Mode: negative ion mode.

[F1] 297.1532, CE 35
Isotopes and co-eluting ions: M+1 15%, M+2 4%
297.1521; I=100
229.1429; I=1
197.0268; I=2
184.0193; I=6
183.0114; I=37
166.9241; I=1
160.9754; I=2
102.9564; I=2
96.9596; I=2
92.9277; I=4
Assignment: Likely formula C16H26O3S ([M-H]-, ion C16H25O3S-). Class: Benzene and substituted derivatives. RT 724 s.
Fragment ions: 183.0114 C8H7O3S-; 184.0193 C8H8O3S-•; 197.0268 C9H9O3S-; 297.1521 C16H25O3S- (precursor)
Structure candidates for C16H26O3S [M-H]-, most likely first: 4-decan-3-ylbenzenesulfonic acid, CCCCCCCC(CC)c1ccc(S(=O)(=O)O)cc1 0.18; 4-decan-2-ylbenzenesulfonic acid, CCCCCCCCC(C)c1ccc(S(=O)(=O)O)cc1 0.07; 4-decylbenzenesulfonic acid, CCCCCCCCCCc1ccc(S(=O)(=O)O)cc1 0.05; 4-decan-5-ylbenzenesulfonic acid, CCCCCC(CCCC)c1ccc(S(=O)(=O)O)cc1 0.04; C10-LAS, CCCCCCC(CCC)c1ccc(S(=O)(=O)O)cc1 0.04; none of these 0.62

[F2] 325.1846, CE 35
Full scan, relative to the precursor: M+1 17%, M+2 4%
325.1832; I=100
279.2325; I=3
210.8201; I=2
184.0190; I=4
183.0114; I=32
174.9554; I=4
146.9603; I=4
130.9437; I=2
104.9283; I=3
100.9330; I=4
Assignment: Likely formula C18H30O3S ([M-H]-, ion C18H29O3S-). RT 724 s.
Fragment ions: 183.0114 C8H7O3S-; 184.0190 C8H8O3S-•; 325.1832 C18H29O3S- (precursor)
Structure candidates for C18H30O3S [M-H]-, most likely first: 4-dodecan-3-ylbenzenesulfonic acid, CCCCCCCCCC(CC)c1ccc(S(=O)(=O)O)cc1 0.13; 4-dodecan-2-ylbenzenesulfonic acid, CCCCCCCCCCC(C)c1ccc(S(=O)(=O)O)cc1 0.13; Dodecylbenzenesulfonic acid, CCCCCCCCCCCCc1ccc(S(=O)(=O)O)cc1 0.05; none of these 0.69

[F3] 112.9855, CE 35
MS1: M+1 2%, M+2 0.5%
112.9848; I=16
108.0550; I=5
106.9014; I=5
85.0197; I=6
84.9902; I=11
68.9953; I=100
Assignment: Likely formula C2HF3O2 ([M-H]-, ion C2F3O2-). RT 725 s.
Fragment ions: 68.9953 CF3- (loss of CO2); 84.9902 CF3O- (loss of CO); 112.9848 C2F3O2- (precursor)
Structure candidates for C2HF3O2 [M-H]-, most likely first: Trifluoroacetic acid, O=C(O)C(F)(F)F 0.48; 2,2-difluoro-2-hydroxyacetyl fluoride, O=C(F)C(O)(F)F 0.17; difluoromethyl carbonofluoridate, O=C(F)OC(F)F 0.04; none of these 0.31

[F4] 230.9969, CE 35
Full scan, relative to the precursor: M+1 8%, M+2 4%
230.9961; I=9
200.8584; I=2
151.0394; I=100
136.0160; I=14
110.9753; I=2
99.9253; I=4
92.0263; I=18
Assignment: Likely formula C8H8O6S ([M-H]-, ion C8H7O6S-). RT 725 s.
Fragment ions: 92.0263 C6H4O-•; 136.0160 C7H4O3-•; 151.0394 C8H7O3- (loss of SO3); 230.9961 C8H7O6S- (precursor)
Structure candidates for C8H8O6S [M-H]-, most likely first: methyl-4-hydroxybenzoate O-sulfate, COC(=O)c1ccc(OS(=O)(=O)O)cc1 0.49; Vanillin-4-sulfate, COc1cc(C=O)ccc1OS(=O)(=O)O 0.04; COC(=O)c1cccc(OS(=O)(=O)O)c1 (in silico) 0.03; none of these 0.44

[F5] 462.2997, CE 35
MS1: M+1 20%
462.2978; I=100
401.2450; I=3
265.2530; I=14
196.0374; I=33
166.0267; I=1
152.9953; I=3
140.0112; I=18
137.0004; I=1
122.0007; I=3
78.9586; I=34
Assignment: Composition C23H45NO6P-; not identified further. RT 726 s.
Fragment ions: 78.9586 O3P-; 122.0007 C2H5NO3P-; 140.0112 C2H7NO4P-; 152.9953 C3H6O5P-; 196.0374 C5H11NO5P-; 265.2530 C18H33O-; 401.2450 C21H38O5P- (loss of C2H7NO); 462.2978 C23H45NO6P- (precursor)

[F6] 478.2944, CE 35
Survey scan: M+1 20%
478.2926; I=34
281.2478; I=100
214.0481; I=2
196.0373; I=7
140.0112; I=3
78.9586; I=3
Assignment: Fragments are those of a lysophosphatidylethanolamine. Mass fits LPE 18:1, C23H46NO7P, as [M-H]-. RT 728 s.
Fragment ions: 196.0373 C5H11NO5P-; 281.2478 C18H33O2-; 478.2926 C23H45NO7P- (precursor)

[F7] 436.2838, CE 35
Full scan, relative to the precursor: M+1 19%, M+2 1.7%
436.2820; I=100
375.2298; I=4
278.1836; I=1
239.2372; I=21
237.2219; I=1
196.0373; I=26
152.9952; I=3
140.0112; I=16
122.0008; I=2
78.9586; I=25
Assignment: Composition C21H43NO6P-; not identified further. Class: Glycerophospholipids. RT 729 s.
Fragment ions: 78.9586 O3P-; 122.0008 C2H5NO3P-; 140.0112 C2H7NO4P-; 152.9952 C3H6O5P-; 196.0373 C5H11NO5P-; 237.2219 C16H29O-; 239.2372 C16H31O-; 375.2298 C19H36O5P- (loss of C2H7NO); 436.2820 C21H43NO6P- (precursor)

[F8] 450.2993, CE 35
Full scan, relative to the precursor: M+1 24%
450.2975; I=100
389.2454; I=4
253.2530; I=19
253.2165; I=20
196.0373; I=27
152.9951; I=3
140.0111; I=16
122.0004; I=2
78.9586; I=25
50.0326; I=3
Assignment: Composition C22H45NO6P-; not identified further. Class: Glycerophospholipids. RT 730 s.
Fragment ions: 78.9586 O3P-; 122.0004 C2H5NO3P-; 140.0111 C2H7NO4P-; 152.9951 C3H6O5P-; 196.0373 C5H11NO5P-; 253.2165 C16H29O2-; 253.2530 C17H33O-; 389.2454 C20H38O5P- (loss of C2H7NO); 450.2975 C22H45NO6P- (precursor)

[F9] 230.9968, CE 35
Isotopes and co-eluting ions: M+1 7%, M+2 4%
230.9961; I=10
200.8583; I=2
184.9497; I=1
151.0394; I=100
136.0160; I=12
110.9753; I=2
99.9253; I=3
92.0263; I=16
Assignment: Likely formula C8H8O6S ([M-H]-, ion C8H7O6S-). RT 731 s.
Fragment ions: 92.0263 C6H4O-•; 136.0160 C7H4O3-•; 151.0394 C8H7O3- (loss of SO3); 230.9961 C8H7O6S- (precursor)
Structure candidates for C8H8O6S [M-H]-, most likely first: methyl-4-hydroxybenzoate O-sulfate, COC(=O)c1ccc(OS(=O)(=O)O)cc1 0.49; Vanillin-4-sulfate, COc1cc(C=O)ccc1OS(=O)(=O)O 0.04; COC(=O)c1cccc(OS(=O)(=O)O)c1 (in silico) 0.03; none of these 0.44

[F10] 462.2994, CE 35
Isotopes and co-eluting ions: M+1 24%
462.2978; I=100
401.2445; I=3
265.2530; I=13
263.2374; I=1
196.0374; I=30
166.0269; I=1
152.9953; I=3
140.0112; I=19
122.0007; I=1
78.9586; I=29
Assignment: Composition C23H45NO6P-; not identified further. RT 732 s.
Fragment ions: 78.9586 O3P-; 122.0007 C2H5NO3P-; 140.0112 C2H7NO4P-; 152.9953 C3H6O5P-; 196.0374 C5H11NO5P-; 265.2530 C18H33O-; 401.2445 C21H38O5P- (loss of C2H7NO); 462.2978 C23H45NO6P- (precursor)

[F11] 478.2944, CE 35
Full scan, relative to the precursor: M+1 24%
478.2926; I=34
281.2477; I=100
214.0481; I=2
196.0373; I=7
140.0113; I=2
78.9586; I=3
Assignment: lysophosphatidylethanolamine; LPE 18:1; C23H46NO7P; [M-H]-. RT 733 s.
Fragment ions: 196.0373 C5H11NO5P-; 281.2477 C18H33O2-; 478.2926 C23H45NO7P- (precursor)

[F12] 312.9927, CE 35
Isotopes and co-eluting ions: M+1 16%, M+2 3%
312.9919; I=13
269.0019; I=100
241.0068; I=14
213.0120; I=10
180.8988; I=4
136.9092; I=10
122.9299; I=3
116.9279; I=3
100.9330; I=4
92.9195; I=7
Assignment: No confident match or formula. RT 734 s.

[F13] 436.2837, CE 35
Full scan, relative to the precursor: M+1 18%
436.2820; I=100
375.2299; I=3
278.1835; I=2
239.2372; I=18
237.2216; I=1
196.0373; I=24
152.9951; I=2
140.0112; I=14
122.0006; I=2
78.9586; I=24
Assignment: Composition C21H43NO6P-; not identified further. RT 735 s.
Fragment ions: 78.9586 O3P-; 122.0006 C2H5NO3P-; 140.0112 C2H7NO4P-; 152.9951 C3H6O5P-; 196.0373 C5H11NO5P-; 237.2216 C16H29O-; 239.2372 C16H31O-; 375.2299 C19H36O5P- (loss of C2H7NO); 436.2820 C21H43NO6P- (precursor)

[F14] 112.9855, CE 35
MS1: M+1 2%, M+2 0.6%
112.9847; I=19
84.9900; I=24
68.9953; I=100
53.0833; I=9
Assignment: Likely formula C2HF3O2 ([M-H]-, ion C2F3O2-). RT 736 s.
Fragment ions: 68.9953 CF3- (loss of CO2); 84.9900 CF3O- (loss of CO); 112.9847 C2F3O2- (precursor)
Structure candidates for C2HF3O2 [M-H]-, most likely first: Trifluoroacetic acid, O=C(O)C(F)(F)F 0.41; 2,2-difluoro-2-hydroxyacetyl fluoride, O=C(F)C(O)(F)F 0.21; none of these 0.38

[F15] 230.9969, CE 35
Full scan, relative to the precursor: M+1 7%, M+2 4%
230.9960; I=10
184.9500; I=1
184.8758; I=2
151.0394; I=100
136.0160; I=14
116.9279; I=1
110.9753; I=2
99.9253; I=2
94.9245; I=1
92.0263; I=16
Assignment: Likely formula C8H8O6S ([M-H]-, ion C8H7O6S-). RT 736 s.
Fragment ions: 92.0263 C6H4O-•; 136.0160 C7H4O3-•; 151.0394 C8H7O3- (loss of SO3); 230.9960 C8H7O6S- (precursor)
Structure candidates for C8H8O6S [M-H]-, most likely first: methyl-4-hydroxybenzoate O-sulfate, COC(=O)c1ccc(OS(=O)(=O)O)cc1 0.49; Vanillin-4-sulfate, COc1cc(C=O)ccc1OS(=O)(=O)O 0.04; COC(=O)c1cccc(OS(=O)(=O)O)c1 (in silico) 0.03; none of these 0.44

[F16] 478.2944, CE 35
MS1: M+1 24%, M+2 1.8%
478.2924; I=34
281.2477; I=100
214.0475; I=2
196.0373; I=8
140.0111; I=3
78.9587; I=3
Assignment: lysophosphatidylethanolamine; LPE 18:1; C23H46NO7P; [M-H]-. RT 739 s.
Fragment ions: 196.0373 C5H11NO5P-; 281.2477 C18H33O2-; 478.2924 C23H45NO7P- (precursor)

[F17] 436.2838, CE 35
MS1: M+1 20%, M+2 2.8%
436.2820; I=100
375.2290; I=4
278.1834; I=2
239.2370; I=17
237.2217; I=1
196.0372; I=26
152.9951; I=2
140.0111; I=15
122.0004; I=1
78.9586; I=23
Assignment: Composition C21H43NO6P-; not identified further. RT 740 s.
Fragment ions: 78.9586 O3P-; 122.0004 C2H5NO3P-; 140.0111 C2H7NO4P-; 152.9951 C3H6O5P-; 196.0372 C5H11NO5P-; 237.2217 C16H29O-; 239.2370 C16H31O-; 375.2290 C19H36O5P- (loss of C2H7NO); 436.2820 C21H43NO6P- (precursor)

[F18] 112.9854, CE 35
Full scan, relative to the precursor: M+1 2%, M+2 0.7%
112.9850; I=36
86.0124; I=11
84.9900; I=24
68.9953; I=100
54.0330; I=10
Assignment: Likely formula C2HF3O2 ([M-H]-, ion C2F3O2-). Class: Carboxylic acids and derivatives. RT 741 s.
Fragment ions: 68.9953 CF3- (loss of CO2); 84.9900 CF3O- (loss of CO); 112.9850 C2F3O2- (precursor)
Structure candidates for C2HF3O2 [M-H]-, most likely first: Trifluoroacetic acid, O=C(O)C(F)(F)F 0.41; 2,2-difluoro-2-hydroxyacetyl fluoride, O=C(F)C(O)(F)F 0.21; none of these 0.38

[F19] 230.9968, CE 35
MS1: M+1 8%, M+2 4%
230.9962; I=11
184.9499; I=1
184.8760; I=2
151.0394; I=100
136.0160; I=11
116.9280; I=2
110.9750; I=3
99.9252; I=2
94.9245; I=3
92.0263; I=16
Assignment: Likely formula C8H8O6S ([M-H]-, ion C8H7O6S-). RT 742 s.
Fragment ions: 92.0263 C6H4O-•; 136.0160 C7H4O3-•; 151.0394 C8H7O3- (loss of SO3); 230.9962 C8H7O6S- (precursor)
Structure candidates for C8H8O6S [M-H]-, most likely first: methyl-4-hydroxybenzoate O-sulfate, COC(=O)c1ccc(OS(=O)(=O)O)cc1 0.49; Vanillin-4-sulfate, COc1cc(C=O)ccc1OS(=O)(=O)O 0.04; COC(=O)c1cccc(OS(=O)(=O)O)c1 (in silico) 0.03; none of these 0.44

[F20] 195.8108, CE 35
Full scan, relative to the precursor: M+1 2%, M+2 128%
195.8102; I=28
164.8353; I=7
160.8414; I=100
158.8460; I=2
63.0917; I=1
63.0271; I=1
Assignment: Unassigned. RT 742 s.

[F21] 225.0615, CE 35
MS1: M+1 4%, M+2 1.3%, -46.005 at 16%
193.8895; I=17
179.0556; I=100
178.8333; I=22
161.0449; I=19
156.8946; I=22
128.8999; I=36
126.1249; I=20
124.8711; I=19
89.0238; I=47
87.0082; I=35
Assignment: Composition C7H13O8-; not identified further. RT 742 s.
Fragment ions: 87.0082 C3H3O3-; 89.0238 C3H5O3-; 161.0449 C6H9O5- (loss of CH2O2 + H2O); 179.0556 C6H11O6- (loss of CH2O2)

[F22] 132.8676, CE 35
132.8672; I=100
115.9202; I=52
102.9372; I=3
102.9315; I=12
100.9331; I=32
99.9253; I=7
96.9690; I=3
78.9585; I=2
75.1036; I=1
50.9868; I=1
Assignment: Unknown. RT 745 s.

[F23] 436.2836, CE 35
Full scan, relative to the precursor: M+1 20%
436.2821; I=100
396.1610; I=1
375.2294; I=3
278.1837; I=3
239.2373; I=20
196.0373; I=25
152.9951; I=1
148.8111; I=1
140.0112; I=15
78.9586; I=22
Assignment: Composition C21H43NO6P-; not identified further. RT 746 s.
Fragment ions: 78.9586 O3P-; 140.0112 C2H7NO4P-; 152.9951 C3H6O5P-; 196.0373 C5H11NO5P-; 239.2373 C16H31O-; 375.2294 C19H36O5P- (loss of C2H7NO); 436.2821 C21H43NO6P- (precursor)

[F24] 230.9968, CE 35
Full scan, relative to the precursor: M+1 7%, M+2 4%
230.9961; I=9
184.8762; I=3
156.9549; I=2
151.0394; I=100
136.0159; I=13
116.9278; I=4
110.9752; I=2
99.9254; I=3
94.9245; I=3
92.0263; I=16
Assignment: Likely formula C8H8O6S ([M-H]-, ion C8H7O6S-). RT 747 s.
Fragment ions: 92.0263 C6H4O-•; 136.0159 C7H4O3-•; 151.0394 C8H7O3- (loss of SO3); 230.9961 C8H7O6S- (precursor)
Structure candidates for C8H8O6S [M-H]-, most likely first: methyl-4-hydroxybenzoate O-sulfate, COC(=O)c1ccc(OS(=O)(=O)O)cc1 0.49; Vanillin-4-sulfate, COc1cc(C=O)ccc1OS(=O)(=O)O 0.04; COC(=O)c1cccc(OS(=O)(=O)O)c1 (in silico) 0.03; none of these 0.44

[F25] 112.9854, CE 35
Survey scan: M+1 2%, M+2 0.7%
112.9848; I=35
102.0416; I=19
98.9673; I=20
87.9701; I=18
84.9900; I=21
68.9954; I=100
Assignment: Likely formula C2HF3O2 ([M-H]-, ion C2F3O2-). RT 752 s.
Fragment ions: 68.9954 CF3- (loss of CO2); 84.9900 CF3O- (loss of CO); 112.9848 C2F3O2- (precursor)
Structure candidates for C2HF3O2 [M-H]-, most likely first: Trifluoroacetic acid, O=C(O)C(F)(F)F 0.49; 2,2-difluoro-2-hydroxyacetyl fluoride, O=C(F)C(O)(F)F 0.20; none of these 0.31

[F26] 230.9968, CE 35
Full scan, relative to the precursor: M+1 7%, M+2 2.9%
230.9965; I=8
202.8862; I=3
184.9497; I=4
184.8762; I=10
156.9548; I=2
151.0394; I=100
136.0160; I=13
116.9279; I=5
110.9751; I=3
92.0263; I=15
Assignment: Likely formula C8H8O6S ([M-H]-, ion C8H7O6S-). RT 753 s.
Fragment ions: 92.0263 C6H4O-•; 136.0160 C7H4O3-•; 151.0394 C8H7O3- (loss of SO3); 230.9965 C8H7O6S- (precursor)
Structure candidates for C8H8O6S [M-H]-, most likely first: methyl-4-hydroxybenzoate O-sulfate, COC(=O)c1ccc(OS(=O)(=O)O)cc1 0.49; Vanillin-4-sulfate, COc1cc(C=O)ccc1OS(=O)(=O)O 0.04; COC(=O)c1cccc(OS(=O)(=O)O)c1 (in silico) 0.03; none of these 0.44

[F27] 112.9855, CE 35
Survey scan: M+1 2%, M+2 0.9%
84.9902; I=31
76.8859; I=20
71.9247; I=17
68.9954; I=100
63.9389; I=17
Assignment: Likely formula C2HF3O2 ([M-H]-, ion C2F3O2-). RT 757 s.
Fragment ions: 68.9954 CF3- (loss of CO2); 84.9902 CF3O- (loss of CO)
Structure candidates for C2HF3O2 [M-H]-, most likely first: Trifluoroacetic acid, O=C(O)C(F)(F)F 0.41; 2,2-difluoro-2-hydroxyacetyl fluoride, O=C(F)C(O)(F)F 0.24; none of these 0.35

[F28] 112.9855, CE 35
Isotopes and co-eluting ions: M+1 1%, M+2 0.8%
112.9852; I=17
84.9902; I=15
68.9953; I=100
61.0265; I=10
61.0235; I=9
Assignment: Likely formula C2HF3O2 ([M-H]-, ion C2F3O2-). RT 762 s.
Fragment ions: 68.9953 CF3- (loss of CO2); 84.9902 CF3O- (loss of CO); 112.9852 C2F3O2- (precursor)
Structure candidates for C2HF3O2 [M-H]-, most likely first: Trifluoroacetic acid, O=C(O)C(F)(F)F 0.41; 2,2-difluoro-2-hydroxyacetyl fluoride, O=C(F)C(O)(F)F 0.18; difluoromethyl carbonofluoridate, O=C(F)OC(F)F 0.03; none of these 0.38

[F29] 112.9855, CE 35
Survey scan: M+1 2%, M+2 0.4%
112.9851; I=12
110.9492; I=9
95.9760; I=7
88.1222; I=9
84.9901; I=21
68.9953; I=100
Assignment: Likely formula C2HF3O2 ([M-H]-, ion C2F3O2-). Class: Carboxylic acids and derivatives. RT 767 s.
Fragment ions: 68.9953 CF3- (loss of CO2); 84.9901 CF3O- (loss of CO); 112.9851 C2F3O2- (precursor)
Structure candidates for C2HF3O2 [M-H]-, most likely first: Trifluoroacetic acid, O=C(O)C(F)(F)F 0.41; 2,2-difluoro-2-hydroxyacetyl fluoride, O=C(F)C(O)(F)F 0.20; none of these 0.39

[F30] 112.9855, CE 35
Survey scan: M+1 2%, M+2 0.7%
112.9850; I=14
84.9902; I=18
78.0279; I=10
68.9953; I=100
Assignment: Likely formula C2HF3O2 ([M-H]-, ion C2F3O2-). Class: Carboxylic acids and derivatives. RT 773 s.
Fragment ions: 68.9953 CF3- (loss of CO2); 84.9902 CF3O- (loss of CO); 112.9850 C2F3O2- (precursor)
Structure candidates for C2HF3O2 [M-H]-, most likely first: Trifluoroacetic acid, O=C(O)C(F)(F)F 0.49; 2,2-difluoro-2-hydroxyacetyl fluoride, O=C(F)C(O)(F)F 0.20; none of these 0.31

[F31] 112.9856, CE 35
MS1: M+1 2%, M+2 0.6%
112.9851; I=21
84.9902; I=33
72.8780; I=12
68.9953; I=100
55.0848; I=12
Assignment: Likely formula C2HF3O2 ([M-H]-, ion C2F3O2-). RT 778 s.
Fragment ions: 68.9953 CF3- (loss of CO2); 84.9902 CF3O- (loss of CO); 112.9851 C2F3O2- (precursor)
Structure candidates for C2HF3O2 [M-H]-, most likely first: Trifluoroacetic acid, O=C(O)C(F)(F)F 0.41; 2,2-difluoro-2-hydroxyacetyl fluoride, O=C(F)C(O)(F)F 0.22; difluoromethyl carbonofluoridate, O=C(F)OC(F)F 0.03; none of these 0.34

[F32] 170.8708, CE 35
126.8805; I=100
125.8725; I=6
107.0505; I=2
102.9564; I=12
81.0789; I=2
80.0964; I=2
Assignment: Unknown. RT 779 s.

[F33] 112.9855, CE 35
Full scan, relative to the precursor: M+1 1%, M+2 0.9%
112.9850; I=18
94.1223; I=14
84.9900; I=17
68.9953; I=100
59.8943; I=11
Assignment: Likely formula C2HF3O2 ([M-H]-, ion C2F3O2-). RT 783 s.
Fragment ions: 68.9953 CF3- (loss of CO2); 84.9900 CF3O- (loss of CO); 112.9850 C2F3O2- (precursor)
Structure candidates for C2HF3O2 [M-H]-, most likely first: Trifluoroacetic acid, O=C(O)C(F)(F)F 0.41; 2,2-difluoro-2-hydroxyacetyl fluoride, O=C(F)C(O)(F)F 0.19; none of these 0.40

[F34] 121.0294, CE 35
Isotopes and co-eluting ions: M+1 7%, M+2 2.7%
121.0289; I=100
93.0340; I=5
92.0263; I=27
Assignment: Likely formula C7H6O2 ([M-H]-, ion C7H5O2-). RT 784 s.
Fragment ions: 92.0263 C6H4O-•; 93.0340 C6H5O- (loss of CO); 121.0289 C7H5O2- (precursor)
Structure candidates for C7H6O2 [M-H]-, most likely first: 4-hydroxybenzaldehyde, O=Cc1ccc(O)cc1 0.31; 3-Hydroxybenzaldehyde, O=Cc1cccc(O)c1 0.15; 5-(hydroxymethylidene)cyclopenta-1,3-diene-1-carbaldehyde, O=CC1=CC=CC1=CO 0.03; none of these 0.51

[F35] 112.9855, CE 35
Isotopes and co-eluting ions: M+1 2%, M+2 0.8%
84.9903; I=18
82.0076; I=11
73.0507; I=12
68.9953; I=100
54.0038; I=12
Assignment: Likely formula C2HF3O2 ([M-H]-, ion C2F3O2-). RT 788 s.
Fragment ions: 68.9953 CF3- (loss of CO2); 84.9903 CF3O- (loss of CO)
Structure candidates for C2HF3O2 [M-H]-, most likely first: Trifluoroacetic acid, O=C(O)C(F)(F)F 0.41; 2,2-difluoro-2-hydroxyacetyl fluoride, O=C(F)C(O)(F)F 0.21; none of these 0.38

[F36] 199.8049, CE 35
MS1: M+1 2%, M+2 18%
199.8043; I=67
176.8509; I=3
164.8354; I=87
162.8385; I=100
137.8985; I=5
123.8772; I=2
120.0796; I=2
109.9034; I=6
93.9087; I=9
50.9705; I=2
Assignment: Not annotated. RT 789 s.

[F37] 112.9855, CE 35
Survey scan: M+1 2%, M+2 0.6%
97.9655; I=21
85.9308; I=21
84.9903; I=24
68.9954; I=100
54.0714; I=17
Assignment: Likely formula C2HF3O2 ([M-H]-, ion C2F3O2-). RT 794 s.
Fragment ions: 68.9954 CF3- (loss of CO2); 84.9903 CF3O- (loss of CO)
Structure candidates for C2HF3O2 [M-H]-, most likely first: Trifluoroacetic acid, O=C(O)C(F)(F)F 0.41; 2,2-difluoro-2-hydroxyacetyl fluoride, O=C(F)C(O)(F)F 0.25; none of these 0.34

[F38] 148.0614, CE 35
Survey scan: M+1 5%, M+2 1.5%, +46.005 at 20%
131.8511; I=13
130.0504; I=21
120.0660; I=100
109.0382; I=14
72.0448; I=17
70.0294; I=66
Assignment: Tentative composition C5H10NO4-. RT 796 s.
Fragment ions: 70.0294 C3H4NO- (loss of C2H6O3); 72.0448 C3H6NO- (loss of C2H4O3); 120.0660 C4H10NO3- (loss of CO); 130.0504 C5H8NO3- (loss of H2O)
Structure candidates for C5H11NO4 [M-H]-, most likely first: N-[1,3-dihydroxy-2-(hydroxymethyl)propan-2-yl]formamide, O=CNC(CO)(CO)CO 0.24; N-(2,3,4-trihydroxybutyl)formamide, O=CNCC(O)C(O)CO 0.10; N-(1,3,4-trihydroxybutan-2-yl)formamide, O=CNC(CO)C(O)CO 0.04; none of these 0.62

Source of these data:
Sample origin: Homo sapiens
Mass spectrometer: Thermo Fusion Tribrid Orbitrap
Study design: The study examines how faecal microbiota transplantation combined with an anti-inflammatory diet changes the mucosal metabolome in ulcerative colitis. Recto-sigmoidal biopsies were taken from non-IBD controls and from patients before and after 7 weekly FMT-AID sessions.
Treatment: none (non-IBD control)
Clinical group: non-IBD control
Material: colon biopsy
This injection: sample source: Biopsy; factor: Control
Study: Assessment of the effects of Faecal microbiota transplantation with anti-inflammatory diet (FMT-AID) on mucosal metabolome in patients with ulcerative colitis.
